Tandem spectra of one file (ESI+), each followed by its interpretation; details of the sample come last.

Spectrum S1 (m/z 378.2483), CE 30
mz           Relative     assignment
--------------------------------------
55.0540      28           C4H7+
57.0334      95           C3H5O+
70.8776      32
71.0494      35           C4H7O+
97.0648      86           C6H9O+
99.0440      100          C5H7O2+
109.1014     27           C8H13+
113.0591     68           C6H9O2+
115.0757     29           C6H11O2+
131.0704     33           C6H11O3+
216.7959     28
239.8165     32
The ion is C18H36NO7+. Confidence 0.98. RT = 0.3 min

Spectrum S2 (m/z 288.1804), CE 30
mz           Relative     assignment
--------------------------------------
62.8856      21
88.0757      61           C4H10NO+
106.0860     100          C4H12NO2+ loss of C10H14O3
113.0598     30           C6H9O2+ loss of C8H17NO3
128.8303     24
The ion is C14H26NO5+. Confidence 0.96. RT = 0.3 min

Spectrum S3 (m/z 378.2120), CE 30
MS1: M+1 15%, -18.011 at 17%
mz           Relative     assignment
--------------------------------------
55.0179      13           C3H3O+
55.0541      29           C4H7+
57.0334      55           C3H5O+
59.0491      28           C3H7O+
59.0603      13
60.0808      13
67.0544      12           C5H7+
69.0334      12           C4H5O+
69.0698      12           C5H9+
71.0490      32           C4H7O+
73.0645      16           C4H9O+
74.0963      23
75.0441      10           C3H7O2+
83.0491      13           C5H7O+
85.0645      32           C5H9O+
87.0438      16           C4H7O2+
88.1119      21
95.0490      14           C6H7O+
95.0852      20           C7H11+
97.0645      86           C6H9O+
99.0438      100          C5H7O2+
99.0805      13           C6H11O+
101.0593     42           C5H9O2+
109.0647     13           C7H9O+
109.1010     12           C8H13+
111.0803     32           C7H11O+
113.0595     48           C6H9O2+
115.0751     45           C6H11O2+
121.1010     12           C9H13+
123.0800     37           C8H11O+
125.0597     11           C7H9O2+
131.0703     30           C6H11O3+
141.0908     28           C8H13O2+
142.0991     23
169.0860     9            C9H13O3+
378.2105     10           C17H32NO8+ precursor
The ion is C17H32NO8+. Confidence 0.91. RT = 0.3 min

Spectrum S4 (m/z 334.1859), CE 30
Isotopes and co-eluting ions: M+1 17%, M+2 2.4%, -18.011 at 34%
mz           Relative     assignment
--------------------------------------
55.0541      10           C4H7+
57.0335      15           C3H5O+
59.0491      15           C3H7O+
69.0697      21           C5H9+
71.0490      8            C4H7O+
73.0646      10           C4H9O+
79.0539      7            C6H7+
81.0697      11           C6H9+
85.0283      6            C4H5O2+
85.0646      8            C5H9O+
93.0696      8            C7H9+
95.0854      21           C7H11+
97.0645      100          C6H9O+
99.0437      31           C5H7O2+
99.0804      6            C6H11O+
101.0594     55           C5H9O2+
109.0646     28           C7H9O+
109.1008     7            C8H13+
111.0438     14           C6H7O2+
111.0802     30           C7H11O+
113.0595     67           C6H9O2+
115.0751     38           C6H11O2+
123.0801     24           C8H11O+
125.0597     14           C7H9O2+
127.0751     7            C7H11O2+
131.0700     35           C6H11O3+
137.0961     14           C9H13O+ loss of C6H15NO6
139.0748     9            C8H11O2+ loss of C7H17NO5
141.0909     10           C8H13O2+ loss of C7H15NO5
149.0594     17           C9H9O2+ loss of C6H19NO5
155.1068     7            C9H15O2+ loss of C6H13NO5
165.0906     7            C10H13O2+ loss of C5H15NO5
169.0859     23           C9H13O3+ loss of C6H15NO4
171.1015     7            C9H15O3+ loss of C6H13NO4
310.9197     20
311.9191     10
The ion is C15H28NO7+. Confidence 0.98. RT = 0.2 min

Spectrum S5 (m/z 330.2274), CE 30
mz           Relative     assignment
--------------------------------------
88.1121      100
88.8757      73
113.0592     68           C6H9O2+
117.8387     75
The ion is C17H32NO5+. Confidence 0.95. RT = 0.2 min

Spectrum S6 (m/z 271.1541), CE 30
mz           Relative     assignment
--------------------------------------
58.9869      83
85.0647      83           C5H9O+ loss of C9H14O4
113.0593     100          C6H9O2+ loss of C8H14O3
123.0799     96           C8H11O+ loss of C6H12O4
The ion is C14H23O5+. This ion alone may not settle the call. Confidence 0.91. RT = 0.5 min

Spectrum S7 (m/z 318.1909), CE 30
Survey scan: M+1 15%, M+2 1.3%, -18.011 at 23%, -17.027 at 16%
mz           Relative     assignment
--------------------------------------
59.0490      21           C3H7O+
69.0699      32           C5H9+
75.0079      19           C2H3O3+
97.0647      100          C6H9O+
99.0440      74           C5H7O2+
101.0596     55           C5H9O2+
113.0598     58           C6H9O2+
115.0752     56           C6H11O2+
157.0852     55           C8H13O3+ loss of C7H15NO3
166.0784     23
167.1080     24
183.1386     21
202.9433     22
Ion formula probably C15H28NO6+. Confidence 0.87. RT = 0.4 min

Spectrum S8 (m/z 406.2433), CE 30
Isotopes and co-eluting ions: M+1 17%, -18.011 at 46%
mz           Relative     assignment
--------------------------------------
55.0542      12           C4H7+
57.0334      11           C3H5O+
59.0491      10           C3H7O+
59.0602      21
60.0807      15
69.0696      8            C5H9+
73.0646      9            C4H9O+
74.0965      12
83.0492      10           C5H7O+
83.0855      8            C6H11+
85.0650      7            C5H9O+
88.1119      100
93.0697      10           C7H9+
95.0853      19           C7H11+
97.0645      59           C6H9O+
99.0437      48           C5H7O2+
99.0801      15           C6H11O+
101.0595     31           C5H9O2+
102.1273     26
107.0855     10           C8H11+
109.0644     20           C7H9O+
109.1011     10           C8H13+
111.0442     8            C6H7O2+
111.0804     25           C7H11O+
113.0593     36           C6H9O2+
115.0753     28           C6H11O2+
121.1012     14           C9H13+
123.0802     33           C8H11O+
125.0598     11           C7H9O2+
125.0963     9            C8H13O+
127.0756     11           C7H11O2+
131.0698     8            C6H11O3+
137.0961     11           C9H13O+
139.1114     9            C9H15O+
169.0860     44           C9H13O3+
406.2458     8            C19H36NO8+ precursor
The ion is C19H36NO8+. Confidence 0.91. RT = 0.4 min

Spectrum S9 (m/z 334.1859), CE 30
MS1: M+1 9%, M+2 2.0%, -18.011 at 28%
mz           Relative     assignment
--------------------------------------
55.0541      11           C4H7+
57.0334      16           C3H5O+
59.0491      14           C3H7O+
69.0698      21           C5H9+
71.0490      8            C4H7O+
73.0647      10           C4H9O+
81.0697      8            C6H9+
85.0284      7            C4H5O2+
85.0647      8            C5H9O+
93.0697      7            C7H9+
95.0853      24           C7H11+
97.0646      100          C6H9O+
99.0439      32           C5H7O2+
99.0801      8            C6H11O+
101.0595     56           C5H9O2+
109.0646     27           C7H9O+
109.1008     8            C8H13+
111.0438     18           C6H7O2+
111.0802     28           C7H11O+
113.0595     63           C6H9O2+
115.0752     39           C6H11O2+
121.0647     7            C8H9O+
121.1012     8            C9H13+
123.0802     22           C8H11O+
125.0594     13           C7H9O2+
127.0750     8            C7H11O2+
131.0701     38           C6H11O3+
137.0957     14           C9H13O+ loss of C6H15NO6
141.0912     10           C8H13O2+ loss of C7H15NO5
149.0596     17           C9H9O2+ loss of C6H19NO5
155.1068     7            C9H15O2+ loss of C6H13NO5
165.0904     7            C10H13O2+ loss of C5H15NO5
169.0857     28           C9H13O3+ loss of C6H15NO4
171.1013     9            C9H15O3+ loss of C6H13NO4
310.9198     15
311.9185     11
The ion is C15H28NO7+. Confidence 0.98. RT = 0.4 min

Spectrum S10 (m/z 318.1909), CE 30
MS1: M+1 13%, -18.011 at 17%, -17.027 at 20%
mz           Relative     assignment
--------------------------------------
55.0541      27           C4H7+
95.0853      25           C7H11+
97.0646      97           C6H9O+
99.0436      100          C5H7O2+
101.0599     42           C5H9O2+
101.0919     24
113.0592     26           C6H9O2+
115.0752     63           C6H11O2+
123.0804     39           C8H11O+ loss of C7H17NO5
157.0858     48           C8H13O3+ loss of C7H15NO3
187.0576     24
Ion formula probably C15H28NO6+. Confidence 0.87. RT = 0.2 min

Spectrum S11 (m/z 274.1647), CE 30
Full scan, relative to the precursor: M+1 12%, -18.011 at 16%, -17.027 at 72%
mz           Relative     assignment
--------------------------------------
65.9375      34
89.9239      29
98.9748      47
101.0595     44           C5H9O2+ loss of C8H15NO3
111.0440     41           C6H7O2+ loss of C7H17NO3
113.0594     70           C6H9O2+ loss of C7H15NO3
193.1235     51
211.1333     43           C12H19O3+ loss of CH5NO2
221.1177     55           C13H17O3+ loss of 2 H2O + NH3
239.1281     100          C13H19O4+ loss of H2O + NH3
245.8016     31
260.3012     28
Ion C13H24NO5+, likely [M+NH4]+ of C13H20O5; structure open. Confidence 0.95. RT = 0.4 min

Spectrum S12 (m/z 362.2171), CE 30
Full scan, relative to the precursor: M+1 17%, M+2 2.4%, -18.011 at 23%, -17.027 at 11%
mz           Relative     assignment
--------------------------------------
55.0542      15           C4H7+
57.0334      24           C3H5O+
59.0490      19           C3H7O+
59.0604      11
60.0808      11
69.0698      16           C5H9+
71.0491      16           C4H7O+
73.0649      10           C4H9O+
74.0964      18
85.0643      15           C5H9O+
88.1120      22
93.0699      9            C7H9+
95.0487      12           C6H7O+
95.0851      17           C7H11+
97.0645      74           C6H9O+
99.0439      100          C5H7O2+
99.0805      14           C6H11O+
101.0595     47           C5H9O2+
104.9920     46
107.0854     10           C8H11+
109.0643     14           C7H9O+
109.1010     10           C8H13+
111.0803     32           C7H11O+
113.0594     59           C6H9O2+
115.0752     31           C6H11O2+
121.1015     11           C9H13+
123.0801     32           C8H11O+
123.1170     8            C9H15+
125.0962     10           C8H13O+
127.0753     8            C7H11O2+
131.0701     17           C6H11O3+
137.0965     10           C9H13O+
139.0753     8            C8H11O2+
141.0907     11           C8H13O2+
157.0858     22           C8H13O3+
169.0856     14           C9H13O3+ loss of C8H19NO4
The ion is C17H32NO7+. Confidence 0.98. RT = 0.2 min

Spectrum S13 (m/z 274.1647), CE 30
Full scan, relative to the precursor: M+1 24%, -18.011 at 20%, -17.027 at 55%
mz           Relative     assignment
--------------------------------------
98.9754      36
111.0807     39           C7H11O+ loss of C6H13NO4
113.0597     54           C6H9O2+ loss of C7H15NO3
134.8227     25
189.9299     26
193.1225     80           C12H17O2+ loss of CH7NO3
211.1338     52
214.0703     25
221.1167     44           C13H17O3+ loss of 2 H2O + NH3
239.1281     100          C13H19O4+ loss of H2O + NH3
257.1375     41           C13H21O5+ loss of NH3
Ion C13H24NO5+, likely [M+NH4]+ of C13H20O5; structure open. Confidence 0.96. RT = 0.5 min

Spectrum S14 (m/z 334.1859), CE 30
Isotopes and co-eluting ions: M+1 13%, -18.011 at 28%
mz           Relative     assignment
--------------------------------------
55.0542      13           C4H7+
57.0334      13           C3H5O+
59.0490      15           C3H7O+
69.0698      21           C5H9+
71.0491      7            C4H7O+
73.0646      9            C4H9O+
79.0542      7            C6H7+
81.0696      9            C6H9+
85.0281      7            C4H5O2+
85.0643      8            C5H9O+
93.0697      7            C7H9+
95.0853      23           C7H11+
97.0646      100          C6H9O+
99.0438      31           C5H7O2+
99.0800      8            C6H11O+
101.0594     58           C5H9O2+
109.0645     26           C7H9O+
109.1006     8            C8H13+
111.0438     13           C6H7O2+
111.0802     28           C7H11O+
113.0594     63           C6H9O2+
115.0751     35           C6H11O2+
121.0642     8            C8H9O+
123.0802     24           C8H11O+
125.0593     11           C7H9O2+
127.0750     9            C7H11O2+
131.0700     40           C6H11O3+
137.0959     12           C9H13O+ loss of C6H15NO6
139.0750     8            C8H11O2+ loss of C7H17NO5
141.0906     11           C8H13O2+ loss of C7H15NO5
149.0594     17           C9H9O2+ loss of C6H19NO5
155.1068     8            C9H15O2+ loss of C6H13NO5
169.0857     27           C9H13O3+ loss of C6H15NO4
171.1017     9            C9H15O3+ loss of C6H13NO4
310.9182     14
311.9196     10
The ion is C15H28NO7+. Confidence 0.98. RT = 0.3 min

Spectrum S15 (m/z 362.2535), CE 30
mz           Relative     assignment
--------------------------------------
59.0604      32
97.0650      84           C6H9O+
99.0440      100          C5H7O2+
101.0595     36           C5H9O2+
104.9922     54
113.0595     59           C6H9O2+
227.0886     31
The ion is C18H36NO6+. Confidence 0.92. RT = 0.3 min

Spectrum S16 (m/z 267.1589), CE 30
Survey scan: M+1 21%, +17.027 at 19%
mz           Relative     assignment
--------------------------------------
65.9589      66
109.0650     98           C7H9O+ loss of C8H14O3
123.0805     100          C8H11O+ loss of C7H12O3
169.0865     82           C9H13O3+ loss of C6H10O
267.1600     60           C15H23O4+ precursor
The ion is C15H23O4+. Confidence 0.97. RT = 0.3 min.
Chance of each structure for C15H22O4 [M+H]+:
- CCC1C2=C(CC(C)(C)CC2=O)OC1(C)C(=O)OC 0.15
- COC(=O)C1=CC(C)C2OC3(CCCCC3)OC2C1 0.09
- Trichodermarin A, CC1=CC23OC4CC(O)C(C)(C4(CO)O2)C3(C)CC1 0.07
- other 0.69

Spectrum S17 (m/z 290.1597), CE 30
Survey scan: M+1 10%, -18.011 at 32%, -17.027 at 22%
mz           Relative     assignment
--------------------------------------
127.0753     26           C7H11O2+ loss of C6H13NO4
169.0855     100          C9H13O3+ loss of C4H11NO3
185.1175     24           C10H17O3+ loss of C3H7NO3
227.1279     32           C12H19O4+ loss of CH5NO2
233.7335     12
Ion C13H24NO6+, likely [M+NH4]+ of C13H20O6; structure open. Confidence 0.93. RT = 0.5 min

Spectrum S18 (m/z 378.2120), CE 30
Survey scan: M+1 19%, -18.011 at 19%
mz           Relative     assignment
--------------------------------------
55.0178      11           C3H3O+
55.0541      38           C4H7+
57.0334      64           C3H5O+
59.0491      30           C3H7O+
59.0603      14
60.0807      14
67.0542      11           C5H7+
69.0335      14           C4H5O+
69.0699      15           C5H9+
71.0491      39           C4H7O+
73.0648      20           C4H9O+
74.0963      23
75.0440      12           C3H7O2+
79.0542      11           C6H7+
83.0491      14           C5H7O+
85.0647      31           C5H9O+
87.0438      21           C4H7O2+
88.1119      20
95.0491      15           C6H7O+
95.0852      24           C7H11+
97.0645      96           C6H9O+
99.0438      100          C5H7O2+
99.0804      13           C6H11O+
101.0593     54           C5H9O2+
109.0651     13           C7H9O+
109.1010     13           C8H13+
111.0803     34           C7H11O+
113.0594     51           C6H9O2+
115.0751     44           C6H11O2+
121.1010     12           C9H13+
123.0802     48           C8H11O+
131.0703     30           C6H11O3+
137.0962     11           C9H13O+
139.0759     12           C8H11O2+
141.0911     33           C8H13O2+
142.0987     28
The ion is C17H32NO8+. Confidence 0.91. RT = 0.4 min

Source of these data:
Organism or sample type: Caenorhabditis elegans
Mass spectrometer: Thermo Orbitrap ID-X Tribrid
This injection: time: day 1 adult; material: whole worms (day 1 adults); method: positive mode lipidomics, C18; medium: NGM plates with OP50, 51 mM NaCl; genotype: wild type; chromatography: Reversed phase; Thermo Accucore Vanquish C18+ UHPLC (100 x 2.1mm, 1.5um)
Dataset: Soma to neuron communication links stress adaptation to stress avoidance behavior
